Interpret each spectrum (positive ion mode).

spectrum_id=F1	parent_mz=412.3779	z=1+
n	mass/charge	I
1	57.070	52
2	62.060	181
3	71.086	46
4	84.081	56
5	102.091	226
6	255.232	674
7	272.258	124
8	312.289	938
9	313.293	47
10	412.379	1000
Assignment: C25H50NO3+; most likely C25H49NO3 as [M+H]+. No structure assigned. tR 6.2 min.
Fragment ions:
  412.379 C25H50NO3+ (precursor)
  312.289 C19H38NO2+
  272.258 C16H34NO2+
  255.232 C16H31O2+
  102.091 C5H12NO+
  84.081 C5H10N+
  71.086 C5H11+
  62.060 C2H8NO+
  57.070 C4H9+
Chance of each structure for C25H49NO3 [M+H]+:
  CCCCCCCCCCCCCC(=O)OCCN1C(C)(C)CC(O)CC1(C)C (in silico), p=0.18
  not listed, p=0.82

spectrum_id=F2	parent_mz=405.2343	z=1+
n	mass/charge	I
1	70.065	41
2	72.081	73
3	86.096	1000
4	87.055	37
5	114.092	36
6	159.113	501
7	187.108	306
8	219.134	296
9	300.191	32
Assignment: C17H33N4O7+; most likely C17H32N4O7 as [M+H]+. No structure assigned. tR 0.8 min.
Fragment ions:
  219.134 C9H19N2O4+
  187.108 C8H15N2O3+
  159.113 C7H15N2O2+
  86.096 C5H12N+
  72.081 C4H10N+
  70.065 C4H8N+
Chance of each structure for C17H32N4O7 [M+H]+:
  CC(C)CC(NC(=O)C(NC(=O)C(N)CO)C(C)C)C(=O)NC(CO)C(=O)O, p=0.44
  CCC(C)C(NC(=O)C(NC(=O)C(N)CO)C(C)C)C(=O)NC(CO)C(=O)O (in silico), p=0.04
  not listed, p=0.52

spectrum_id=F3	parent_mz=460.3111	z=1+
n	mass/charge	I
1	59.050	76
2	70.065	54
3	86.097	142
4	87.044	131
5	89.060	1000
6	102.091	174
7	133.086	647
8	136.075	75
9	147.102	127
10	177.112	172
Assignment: C20H46NO10+; most likely C20H42O10 as [M+NH4]+. No structure assigned. tR 3.1 min.
Fragment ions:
  177.112 C8H17O4+
  147.102 C7H15O3+
  133.086 C6H13O3+
  89.060 C4H9O2+
  87.044 C4H7O2+
  59.050 C3H7O+
Chance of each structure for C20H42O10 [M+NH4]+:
  CC(O)COC(C)COCCOCCOCCOCCOCCOCCOCCO (in silico), p=0.09
  CC(CO)OCC(C)OCCOCCOCCOCCOCCOCCOCCO (in silico), p=0.06
  not listed, p=0.85

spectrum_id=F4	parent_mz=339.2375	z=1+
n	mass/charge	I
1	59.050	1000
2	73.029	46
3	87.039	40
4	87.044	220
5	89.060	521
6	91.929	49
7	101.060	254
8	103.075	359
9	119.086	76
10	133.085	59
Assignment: C16H35O7+; most likely C16H34O7 as [M+H]+. No structure assigned. Likely class: Organooxygen compounds. tR 3.2 min.
Fragment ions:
  133.085 C6H13O3+
  119.086 C9H11+
  103.075 C5H11O2+
  101.060 C5H9O2+
  89.060 C4H9O2+
  87.044 C4H7O2+
  73.029 C3H5O2+
  59.050 C3H7O+

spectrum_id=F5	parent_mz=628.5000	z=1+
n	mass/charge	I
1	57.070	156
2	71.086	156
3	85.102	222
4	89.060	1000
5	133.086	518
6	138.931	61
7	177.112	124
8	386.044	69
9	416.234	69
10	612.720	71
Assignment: C32H70NO10+; most likely C32H66O10 as [M+NH4]+. No structure assigned. tR 7.6 min.
Fragment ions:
  177.112 C8H17O4+
  133.086 C6H13O3+
  89.060 C4H9O2+
  85.102 C6H13+
  71.086 C5H11+
  57.070 C4H9+
Chance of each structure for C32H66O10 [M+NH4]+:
  CCCCCCCCCCCCCCOCCOCCOCCOCCOCCOCCOCCOCCOCCO, p=0.50
  not listed, p=0.50

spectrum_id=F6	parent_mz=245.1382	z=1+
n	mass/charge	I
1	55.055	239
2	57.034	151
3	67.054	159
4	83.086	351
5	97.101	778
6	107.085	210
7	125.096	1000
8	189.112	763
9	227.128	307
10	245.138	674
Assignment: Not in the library, but it fragments like Diethyl 2-methyl-3-oxosuccinate (CCOC(=O)C(=O)C(C)C(=O)OCC) offset by +42.0470 = +C3H6. Likely C12H20O5, observed as [M+H]+. The scaffold is a hypothesis. tR 3.0 min.
Fragment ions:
  245.138 C12H21O5+ (precursor)
  189.112 C9H17O4+
  125.096 C8H13O+
  107.085 C8H11+
  97.101 C7H13+
  83.086 C6H11+
  67.054 C5H7+
  57.034 C3H5O+
  55.055 C4H7+

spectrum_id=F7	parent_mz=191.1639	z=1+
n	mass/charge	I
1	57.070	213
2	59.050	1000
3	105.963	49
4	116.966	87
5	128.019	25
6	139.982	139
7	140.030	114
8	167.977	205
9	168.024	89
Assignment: C10H23O3+; most likely C10H22O3 as [M+H]+. No structure assigned. Likely class: Organooxygen compounds. tR 4.0 min.
Fragment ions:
  59.050 C3H7O+
  57.070 C4H9+
Chance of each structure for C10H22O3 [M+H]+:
  1-(1-butoxypropan-2-yloxy)propan-2-ol, CCCCOCC(C)OCC(C)O, p=0.21
  3-(3-butoxypropoxy)propan-1-ol, CCCCOCCCOCCCO (in silico), p=0.05
  2-(2-butoxypropoxy)propan-1-ol, CCCCOC(C)COC(C)CO, p=0.04
  not listed, p=0.70

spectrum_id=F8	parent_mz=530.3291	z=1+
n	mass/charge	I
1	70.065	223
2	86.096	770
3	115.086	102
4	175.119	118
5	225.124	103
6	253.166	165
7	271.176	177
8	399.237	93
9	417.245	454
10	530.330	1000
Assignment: C23H44N7O7+; most likely C23H43N7O7 as [M+H]+. No structure assigned. tR 3.1 min.
Fragment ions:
  530.330 C23H44N7O7+ (precursor)
  417.245 C17H33N6O6+
  271.176 C12H23N4O3+
  253.166 C12H21N4O2+
  225.124 C11H17N2O3+
  175.119 C6H15N4O2+
  115.086 C5H11N2O+
  86.096 C5H12N+
  70.065 C4H8N+

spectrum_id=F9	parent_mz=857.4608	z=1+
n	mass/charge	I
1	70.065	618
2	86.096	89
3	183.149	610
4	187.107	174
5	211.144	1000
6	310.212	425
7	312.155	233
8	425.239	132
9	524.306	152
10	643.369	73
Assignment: C38H65N8O14+; most likely C38H64N8O14 as [M+H]+. No structure assigned. tR 3.2 min.
Fragment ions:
  312.155 C14H22N3O5+
  310.212 C16H28N3O3+
  211.144 C11H19N2O2+
  187.107 C8H15N2O3+
  183.149 C10H19N2O+
  86.096 C5H12N+
  70.065 C4H8N+

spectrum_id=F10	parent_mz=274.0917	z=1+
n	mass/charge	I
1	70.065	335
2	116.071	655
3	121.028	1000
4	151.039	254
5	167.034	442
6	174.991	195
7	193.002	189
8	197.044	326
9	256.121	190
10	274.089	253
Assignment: Ion formula C11H16NO7+; adduct and structure open. tR 0.3 min.
Fragment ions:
  274.089 C11H16NO7+ (precursor)
  197.044 C9H9O5+
  167.034 C8H7O4+
  151.039 C8H7O3+
  121.028 C7H5O2+
  116.071 C5H10NO2+
  70.065 C4H8N+

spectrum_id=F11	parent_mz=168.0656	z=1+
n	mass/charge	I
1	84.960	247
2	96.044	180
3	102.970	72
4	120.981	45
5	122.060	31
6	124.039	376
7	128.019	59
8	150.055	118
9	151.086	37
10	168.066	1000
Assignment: Ion formula C8H10NO3+; adduct and structure open. tR 0.3 min.
Fragment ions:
  168.066 C8H10NO3+ (precursor)
  150.055 C8H8NO2+
  124.039 C6H6NO2+
  122.060 C7H8NO+
  96.044 C5H6NO+

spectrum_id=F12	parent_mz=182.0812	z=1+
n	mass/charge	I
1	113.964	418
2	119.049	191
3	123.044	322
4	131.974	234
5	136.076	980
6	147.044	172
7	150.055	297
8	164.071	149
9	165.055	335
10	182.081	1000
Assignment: Ion formula C9H12NO3+; adduct and structure open. tR 0.3 min.
Fragment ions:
  182.081 C9H12NO3+ (precursor)
  165.055 C9H9O3+
  164.071 C9H10NO2+
  150.055 C8H8NO2+
  147.044 C9H7O2+
  136.076 C8H10NO+
  123.044 C7H7O2+
  119.049 C8H7O+

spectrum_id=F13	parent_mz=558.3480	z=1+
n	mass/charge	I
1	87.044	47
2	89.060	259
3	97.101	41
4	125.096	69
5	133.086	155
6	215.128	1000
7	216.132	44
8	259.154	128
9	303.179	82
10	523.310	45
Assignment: C25H52NO12+; most likely C25H48O12 as [M+NH4]+. No structure assigned. tR 4.0 min.
Fragment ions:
  523.310 C25H47O11+
  303.179 C15H27O6+
  259.154 C13H23O5+
  215.128 C11H19O4+
  133.086 C6H13O3+
  125.096 C8H13O+
  97.101 C7H13+
  89.060 C4H9O2+
  87.044 C4H7O2+
Chance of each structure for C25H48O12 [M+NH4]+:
  O=C(O)CCCCCCCC(=O)OCCOCCOCCOCCOCCOCCOCCOCCO (in silico), p=0.13
  O=C(CCCCCCCC(=O)OCCOCCOCCOCCO)OCCOCCOCCOCCO (in silico), p=0.09
  not listed, p=0.78

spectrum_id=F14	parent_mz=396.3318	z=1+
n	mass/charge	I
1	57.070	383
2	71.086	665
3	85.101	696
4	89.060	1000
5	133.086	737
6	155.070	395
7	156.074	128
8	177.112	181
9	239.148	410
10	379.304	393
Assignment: C20H46NO6+; most likely C20H42O6 as [M+NH4]+. No structure assigned. Likely class: Organooxygen compounds. tR 5.9 min.
Fragment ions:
  239.148 C10H23O6+
  177.112 C8H17O4+
  155.070 C8H11O3+
  133.086 C6H13O3+
  89.060 C4H9O2+
  85.101 C6H13+
  71.086 C5H11+
  57.070 C4H9+
Chance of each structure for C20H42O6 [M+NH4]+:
  2-[2-[2-[2-(2-decoxyethoxy)ethoxy]ethoxy]ethoxy]ethanol, CCCCCCCCCCOCCOCCOCCOCCOCCO, p=0.52
  CCCCC(C)CCCCOCCOCCOCCOCCOCCO, p=0.06
  CCCCCCC(C)CCOCCOCCOCCOCCOCCO, p=0.05
  CC(C)CCCCCCCOCCOCCOCCOCCOCCO, p=0.04
  CCCCCC(C)CCCOCCOCCOCCOCCOCCO, p=0.04
  not listed, p=0.29

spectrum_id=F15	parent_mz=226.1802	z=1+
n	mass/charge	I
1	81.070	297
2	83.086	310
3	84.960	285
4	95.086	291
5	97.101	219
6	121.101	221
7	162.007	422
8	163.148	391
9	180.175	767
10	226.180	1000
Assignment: Ion formula C13H24NO2+; adduct and structure open. tR 4.4 min.
Fragment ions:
  226.180 C13H24NO2+ (precursor)
  180.175 C12H22N+
  163.148 C12H19+
  121.101 C9H13+
  97.101 C7H13+
  95.086 C7H11+
  83.086 C6H11+
  81.070 C6H9+

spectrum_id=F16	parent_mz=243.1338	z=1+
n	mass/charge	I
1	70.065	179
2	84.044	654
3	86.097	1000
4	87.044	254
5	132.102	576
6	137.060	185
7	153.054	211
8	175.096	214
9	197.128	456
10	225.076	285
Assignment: C11H19N2O4+; most likely C11H18N2O4 as [M+H]+. No structure assigned. tR 0.6 min.
Fragment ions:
  197.128 C10H17N2O2+
  175.096 C8H15O4+
  153.054 C8H9O3+
  137.060 C8H9O2+
  132.102 C6H14NO2+
  87.044 C4H7O2+
  86.097 C5H12N+
  84.044 C4H6NO+
  70.065 C4H8N+

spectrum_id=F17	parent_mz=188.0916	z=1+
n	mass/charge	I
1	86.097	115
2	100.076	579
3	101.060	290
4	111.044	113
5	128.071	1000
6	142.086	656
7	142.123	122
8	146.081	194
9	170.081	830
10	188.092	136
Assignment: C8H14NO4+; most likely C8H13NO4 as [M+H]+. No structure assigned. tR 0.5 min.
Fragment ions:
  188.092 C8H14NO4+ (precursor)
  170.081 C8H12NO3+
  146.081 C6H12NO3+
  142.086 C7H12NO2+
  128.071 C6H10NO2+
  111.044 C6H7O2+
  101.060 C5H9O2+
  100.076 C5H10NO+
  86.097 C5H12N+

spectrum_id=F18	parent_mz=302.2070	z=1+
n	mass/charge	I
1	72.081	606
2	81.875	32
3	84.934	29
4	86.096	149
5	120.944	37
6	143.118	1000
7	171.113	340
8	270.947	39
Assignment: C14H28N3O4+; most likely C14H27N3O4 as [M+H]+. No structure assigned. tR 2.0 min.
Fragment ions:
  171.113 C8H15N2O2+
  143.118 C7H15N2O+
  86.096 C5H12N+
  72.081 C4H10N+
Chance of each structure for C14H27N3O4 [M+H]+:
  Ala-Val-Ile, CCC(C)C(NC(=O)C(NC(=O)C(C)N)C(C)C)C(=O)O, p=0.17
  Ala-Val-Leu, CC(C)CC(NC(=O)C(NC(=O)C(C)N)C(C)C)C(=O)O, p=0.12
  not listed, p=0.71

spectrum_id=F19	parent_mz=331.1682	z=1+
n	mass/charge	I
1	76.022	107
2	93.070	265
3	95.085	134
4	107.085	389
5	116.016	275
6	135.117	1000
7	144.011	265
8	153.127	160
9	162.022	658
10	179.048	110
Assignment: Ion formula C15H27N2O4S+; adduct and structure open. tR 2.2 min.
Fragment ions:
  162.022 C5H8NO3S+
  153.127 C10H17O+
  144.011 C5H6NO2S+
  135.117 C10H15+
  116.016 C4H6NOS+
  107.085 C8H11+
  95.085 C7H11+
  93.070 C7H9+
  76.022 C2H6NS+

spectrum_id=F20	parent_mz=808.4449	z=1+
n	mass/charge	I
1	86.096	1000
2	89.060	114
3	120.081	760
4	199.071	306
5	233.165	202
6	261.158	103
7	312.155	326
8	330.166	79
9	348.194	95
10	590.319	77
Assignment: C38H62N7O12+; most likely C38H61N7O12 as [M+H]+. No structure assigned. Likely class: Polypeptides. tR 3.7 min.
Fragment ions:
  312.155 C14H22N3O5+
  261.158 C13H19N5O+•
  233.165 C14H21N2O+
  199.071 C8H11N2O4+
  120.081 C8H10N+
  89.060 C4H9O2+
  86.096 C5H12N+

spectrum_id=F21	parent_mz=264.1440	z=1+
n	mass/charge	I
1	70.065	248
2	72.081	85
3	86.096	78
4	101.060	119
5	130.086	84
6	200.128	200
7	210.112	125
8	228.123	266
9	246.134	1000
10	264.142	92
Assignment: C11H22NO6+; most likely C11H21NO6 as [M+H]+. No structure assigned. tR 0.4 min.
Fragment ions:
  264.142 C11H22NO6+ (precursor)
  246.134 C11H20NO5+
  228.123 C11H18NO4+
  210.112 C11H16NO3+
  200.128 C10H18NO3+
  130.086 C6H12NO2+
  101.060 C5H9O2+
  86.096 C5H12N+
  72.081 C4H10N+
  70.065 C4H8N+

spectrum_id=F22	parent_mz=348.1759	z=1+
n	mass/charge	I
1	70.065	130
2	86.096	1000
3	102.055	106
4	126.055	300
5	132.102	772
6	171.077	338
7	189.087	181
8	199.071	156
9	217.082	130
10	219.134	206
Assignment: C14H26N3O7+; most likely C14H25N3O7 as [M+H]+. No structure assigned. tR 0.8 min.
Fragment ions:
  219.134 C9H19N2O4+
  217.082 C8H13N2O5+
  199.071 C8H11N2O4+
  189.087 C7H13N2O4+
  171.077 C7H11N2O3+
  132.102 C6H14NO2+
  126.055 C6H8NO2+
  102.055 C4H8NO2+
  86.096 C5H12N+
  70.065 C4H8N+
Chance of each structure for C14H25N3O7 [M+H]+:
  Glu-Ser-Leu, CC(C)CC(NC(=O)C(CO)NC(=O)C(N)CCC(=O)O)C(=O)O, p=0.10
  Glu-Ser-Ile, CCC(C)C(NC(=O)C(CO)NC(=O)C(N)CCC(=O)O)C(=O)O, p=0.04
  not listed, p=0.86

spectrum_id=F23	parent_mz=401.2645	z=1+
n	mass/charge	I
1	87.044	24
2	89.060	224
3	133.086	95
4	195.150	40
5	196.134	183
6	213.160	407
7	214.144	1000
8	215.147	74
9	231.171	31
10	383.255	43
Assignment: C20H37N2O6+; most likely C20H36N2O6 as [M+H]+. No structure assigned. Likely class: Fatty Acyls. tR 3.7 min.
Fragment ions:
  383.255 C20H35N2O5+
  214.144 C11H20NO3+
  213.160 C11H21N2O2+
  196.134 C11H18NO2+
  195.150 C11H19N2O+
  133.086 C6H13O3+
  89.060 C4H9O2+
Chance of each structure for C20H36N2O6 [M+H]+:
  9-[2-(8-carboxyoctanoylamino)ethylamino]-9-oxononanoic acid, O=C(O)CCCCCCCC(=O)NCCNC(=O)CCCCCCCC(=O)O, p=0.50
  not listed, p=0.50

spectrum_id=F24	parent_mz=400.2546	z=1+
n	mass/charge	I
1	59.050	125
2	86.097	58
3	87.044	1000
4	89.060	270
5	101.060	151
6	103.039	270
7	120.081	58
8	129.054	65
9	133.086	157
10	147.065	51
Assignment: C17H38NO9+; most likely C17H34O9 as [M+NH4]+. No structure assigned. tR 3.1 min.
Fragment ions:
  147.065 C6H11O4+
  133.086 C6H13O3+
  129.054 C6H9O3+
  103.039 C4H7O3+
  101.060 C5H9O2+
  89.060 C4H9O2+
  87.044 C4H7O2+
  59.050 C3H7O+
Chance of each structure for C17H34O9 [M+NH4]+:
  COCCOCCOCCOCCOCCOCCOCCC(=O)OC, p=0.16
  CCOC(=O)CCOCCOCCOCCOCCOCCOCCO, p=0.12
  not listed, p=0.72

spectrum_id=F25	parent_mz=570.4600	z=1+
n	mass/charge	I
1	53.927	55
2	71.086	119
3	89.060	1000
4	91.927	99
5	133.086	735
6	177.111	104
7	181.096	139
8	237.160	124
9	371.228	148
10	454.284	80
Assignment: C29H64NO9+; most likely C29H60O9 as [M+NH4]+. No structure assigned. Likely class: Organooxygen compounds. tR 7.2 min.
Fragment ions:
  371.228 C16H35O9+
  177.111 C8H17O4+
  133.086 C6H13O3+
  89.060 C4H9O2+
  71.086 C5H11+
Chance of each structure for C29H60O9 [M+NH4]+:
  CCCCCCCCCCCC(C)OCCOCCOCCOCCOCCOCCOCCOCCO, p=0.26
  CCCCCCCCCCCCCOCCOCCOCCOCCOCCOCCOCCOCCO, p=0.14
  CCCCCCCCCCC(CC)OCCOCCOCCOCCOCCOCCOCCOCCO (in silico), p=0.04
  CCCCCCC(CCCCCC)OCCOCCOCCOCCOCCOCCOCCOCCO (in silico), p=0.03
  not listed, p=0.53

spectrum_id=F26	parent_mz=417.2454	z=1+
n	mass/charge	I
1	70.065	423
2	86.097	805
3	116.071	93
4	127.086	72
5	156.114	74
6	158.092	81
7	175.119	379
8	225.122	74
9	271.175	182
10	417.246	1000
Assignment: C17H33N6O6+; most likely C17H32N6O6 as [M+H]+. No structure assigned. tR 0.7 min.
Fragment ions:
  417.246 C17H33N6O6+ (precursor)
  175.119 C6H15N4O2+
  158.092 C6H12N3O2+
  156.114 C7H14N3O+
  127.086 C6H11N2O+
  116.071 C5H10NO2+
  86.097 C5H12N+
  70.065 C4H8N+

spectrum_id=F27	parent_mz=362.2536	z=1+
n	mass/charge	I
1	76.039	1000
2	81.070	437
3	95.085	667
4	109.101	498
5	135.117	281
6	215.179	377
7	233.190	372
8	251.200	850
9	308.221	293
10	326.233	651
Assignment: C18H36NO6+; most likely C18H35NO6 as [M+H]+. No structure assigned. tR 3.4 min.
Fragment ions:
  326.233 C18H32NO4+
  308.221 C18H30NO3+
  251.200 C16H27O2+
  233.190 C16H25O+
  215.179 C16H23+
  135.117 C10H15+
  109.101 C8H13+
  95.085 C7H11+
  81.070 C6H9+
  76.039 C2H6NO2+
Chance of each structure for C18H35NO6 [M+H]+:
  O=C(O)CNC(=O)CCCCCCCC(O)C(O)CCCCCCO (in silico), p=0.16
  not listed, p=0.84

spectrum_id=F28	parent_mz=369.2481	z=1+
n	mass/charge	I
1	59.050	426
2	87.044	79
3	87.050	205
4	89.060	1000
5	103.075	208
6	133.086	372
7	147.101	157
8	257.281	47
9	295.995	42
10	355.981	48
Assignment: C17H37O8+; most likely C17H36O8 as [M+H]+. No structure assigned. tR 3.1 min.
Fragment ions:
  147.101 C7H15O3+
  133.086 C6H13O3+
  103.075 C5H11O2+
  89.060 C4H9O2+
  87.044 C4H7O2+
  59.050 C3H7O+

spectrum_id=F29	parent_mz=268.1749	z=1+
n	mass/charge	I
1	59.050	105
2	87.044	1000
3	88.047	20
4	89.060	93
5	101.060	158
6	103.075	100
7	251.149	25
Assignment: Tentative composition C11H26NO6+. tR 2.5 min.
Fragment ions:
  103.075 C5H11O2+
  101.060 C5H9O2+
  89.060 C4H9O2+
  87.044 C4H7O2+
  59.050 C3H7O+

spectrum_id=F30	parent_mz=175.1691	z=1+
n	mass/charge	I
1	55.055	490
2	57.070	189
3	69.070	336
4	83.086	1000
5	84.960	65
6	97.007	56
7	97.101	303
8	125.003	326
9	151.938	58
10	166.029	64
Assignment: C10H23O2+; most likely C10H22O2 as [M+H]+. No structure assigned. tR 3.9 min.
Fragment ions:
  97.101 C7H13+
  83.086 C6H11+
  69.070 C5H9+
  57.070 C4H9+
  55.055 C4H7+
Chance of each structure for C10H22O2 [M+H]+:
  1,10-Decanediol, OCCCCCCCCCCO, p=0.07
  3,7-dimethyloctane-1,7-diol, CC(CCO)CCCC(C)(C)O, p=0.04
  not listed, p=0.89

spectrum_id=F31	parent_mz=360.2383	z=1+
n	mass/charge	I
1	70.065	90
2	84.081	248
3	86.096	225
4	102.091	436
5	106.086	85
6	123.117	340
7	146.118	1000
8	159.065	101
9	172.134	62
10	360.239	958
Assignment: C18H34NO6+; most likely C18H33NO6 as [M+H]+. No structure assigned. tR 2.4 min.
Fragment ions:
  360.239 C18H34NO6+ (precursor)
  172.134 C9H18NO2+
  159.065 C7H11O4+
  146.118 C7H16NO2+
  123.117 C9H15+
  106.086 C4H12NO2+
  102.091 C5H12NO+
  86.096 C5H12N+
  84.081 C5H10N+
  70.065 C4H8N+
Chance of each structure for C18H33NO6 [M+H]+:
  COC(=O)CCC(=O)OC1CC(C)(C)N(OCC(C)(C)O)C(C)(C)C1, p=0.04
  CC(C)(O)CON1C(C)(C)CC(OC(=O)CCCC(=O)O)CC1(C)C, p=0.03
  CC1(C)CC(O)CC(C)(C)N1CCOCCOC(=O)CCCC(=O)O (in silico), p=0.03
  not listed, p=0.90

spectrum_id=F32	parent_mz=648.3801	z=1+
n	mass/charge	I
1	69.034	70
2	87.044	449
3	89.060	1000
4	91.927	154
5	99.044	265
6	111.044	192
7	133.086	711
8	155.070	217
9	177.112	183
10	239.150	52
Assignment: C28H58NO15+; most likely C28H54O15 as [M+NH4]+. No structure assigned. tR 3.0 min.
Fragment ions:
  177.112 C8H17O4+
  155.070 C8H11O3+
  133.086 C6H13O3+
  111.044 C6H7O2+
  99.044 C5H7O2+
  89.060 C4H9O2+
  87.044 C4H7O2+
  69.034 C4H5O+
Chance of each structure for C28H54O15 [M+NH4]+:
  OCCOCCOCCOCCOCCOCCOC1COC2C(OCCOCCOCCOCCOCCO)COC12 (in silico), p=0.14
  not listed, p=0.86

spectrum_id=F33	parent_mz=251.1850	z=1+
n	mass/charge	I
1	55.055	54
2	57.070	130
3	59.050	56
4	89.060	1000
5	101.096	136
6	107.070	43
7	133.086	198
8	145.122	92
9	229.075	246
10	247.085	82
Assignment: Formula C12H26O5, ion [M+H]+. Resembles Tetraethyleneglycol monobutyl ether (CCCCOCCOCCOCCOCCO) but not peak for peak; possibly an isomer. tR 3.4 min.
Fragment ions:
  145.122 C8H17O2+
  133.086 C6H13O3+
  107.070 C4H11O3+
  101.096 C6H13O+
  89.060 C4H9O2+
  59.050 C3H7O+
  57.070 C4H9+
  55.055 C4H7+

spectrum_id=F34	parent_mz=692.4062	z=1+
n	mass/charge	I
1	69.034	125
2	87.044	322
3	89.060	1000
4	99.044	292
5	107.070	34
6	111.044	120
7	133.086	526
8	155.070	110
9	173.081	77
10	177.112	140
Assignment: C30H62NO16+; most likely C30H58O16 as [M+NH4]+. No structure assigned. tR 3.1 min.
Fragment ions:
  177.112 C8H17O4+
  173.081 C8H13O4+
  155.070 C8H11O3+
  133.086 C6H13O3+
  111.044 C6H7O2+
  99.044 C5H7O2+
  89.060 C4H9O2+
  87.044 C4H7O2+
  69.034 C4H5O+

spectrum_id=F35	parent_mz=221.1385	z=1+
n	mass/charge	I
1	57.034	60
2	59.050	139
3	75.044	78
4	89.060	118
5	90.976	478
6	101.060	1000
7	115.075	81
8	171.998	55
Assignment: C10H21O5+; most likely C10H20O5 as [M+H]+. No structure assigned. tR 1.4 min.
Fragment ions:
  115.075 C6H11O2+
  101.060 C5H9O2+
  89.060 C4H9O2+
  75.044 C3H7O2+
  59.050 C3H7O+
  57.034 C3H5O+
Chance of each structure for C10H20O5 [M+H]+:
  2-[2-(2-methoxyethoxy)ethoxy]ethyl propanoate, CCC(=O)OCCOCCOCCOC, p=0.07
  1-[2-[2-(2-methoxyethoxy)ethoxy]ethoxy]propan-2-one, COCCOCCOCCOCC(C)=O (in silico), p=0.05
  not listed, p=0.88

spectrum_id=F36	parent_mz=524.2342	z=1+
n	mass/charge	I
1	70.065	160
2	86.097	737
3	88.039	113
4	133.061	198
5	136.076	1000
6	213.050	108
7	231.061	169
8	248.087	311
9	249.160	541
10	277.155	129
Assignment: C23H34N5O9+; most likely C23H33N5O9 as [M+H]+. No structure assigned. tR 0.6 min.
Fragment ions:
  277.155 C15H21N2O3+
  249.160 C14H21N2O2+
  248.087 C8H14N3O6+
  231.061 C8H11N2O6+
  213.050 C8H9N2O5+
  136.076 C8H10NO+
  133.061 C4H9N2O3+
  88.039 C3H6NO2+
  86.097 C5H12N+
  70.065 C4H8N+

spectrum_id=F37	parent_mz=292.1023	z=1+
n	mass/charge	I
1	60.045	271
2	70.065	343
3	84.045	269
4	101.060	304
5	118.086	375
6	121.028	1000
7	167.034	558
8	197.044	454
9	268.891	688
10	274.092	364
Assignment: Ion formula C11H18NO8+; adduct and structure open. tR 0.3 min.
Fragment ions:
  274.092 C11H16NO7+
  197.044 C9H9O5+
  167.034 C8H7O4+
  121.028 C7H5O2+
  118.086 C5H12NO2+
  101.060 C5H9O2+
  84.045 C4H6NO+
  70.065 C4H8N+
  60.045 C2H6NO+

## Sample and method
Species: Homo sapiens
Acquired on: Q Exactive
Preparation in this study: C18 reversed-phase UHPLC, positive mode, Thermo Q-Exactive; 5 µL injection.
Sample: time: 12:00; method: C18 reversed-phase, positive mode, Q Exactive
Study: SEED - - part 1 Jan 2018
